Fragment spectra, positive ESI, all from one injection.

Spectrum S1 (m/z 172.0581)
172.058 | 100 "C5H11NNaO4+ precursor"
58.066 | 11 "C3H8N+ (C2H3NaO4 lost)"
70.065 | 7 "C4H8N+ (CH3NaO4 lost)"
74.060 | 7 "C3H8NO+ (C2H3NaO3 lost)"
59.069 | 5
148.977 | 5
132.956 | 3
Assignment: Ion formula C5H11NNaO4+; adduct and structure open. Another ion of the same compound would help confirm this. (p = 0.91). It comes off at 21 s.

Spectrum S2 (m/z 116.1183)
116.118 | 100 "C5H14N3+ precursor"
71.061 | 64 "C3H7N2+ (C2H7N lost)"
74.938 | 21
92.948 | 17
99.092 | 15 "C5H11N2+ (NH3 lost)"
74.931 | 9
70.065 | 7 "C4H8N+ (CH6N2 lost)"
72.937 | 5
110.958 | 4
57.935 | 4
90.948 | 3
55.935 | 3
56.965 | 3
Assignment: Ion C5H14N3+, likely [M+H]+ of C5H13N3; structure open. (p = 0.90). It comes off at 23 s.
Structure candidates for C5H13N3 [M+H]+, most likely first: 1-Amino-4-methylpiperazine, CN1CCN(N)CC1, p=13%; other, p=87%

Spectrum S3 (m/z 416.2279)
216.123 | 100 "C10H18NO4+"
416.227 | 49 "C20H34NO8+ precursor"
123.117 | 40 "C9H15+"
202.107 | 32 "C9H16NO4+"
159.065 | 28 "C7H11O4+"
89.060 | 24 "C4H9O2+"
81.070 | 13 "C6H9+"
133.086 | 11 "C6H13O3+"
84.081 | 10 "C5H10N+"
102.091 | 10 "C5H12NO+"
134.089 | 8
145.050 | 7 "C6H9O4+"
115.039 | 6 "C5H7O3+"
90.063 | 6
99.044 | 6 "C5H7O2+"
176.092 | 6 "C7H14NO4+"
216.144 | 5
Assignment: Ion C20H34NO8+, likely [M+H]+ of C20H33NO8; structure open. (p = 0.95). It comes off at 160 s.

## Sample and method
Source given for the study: environmental samples
Acquired on: Q Exactive
Method: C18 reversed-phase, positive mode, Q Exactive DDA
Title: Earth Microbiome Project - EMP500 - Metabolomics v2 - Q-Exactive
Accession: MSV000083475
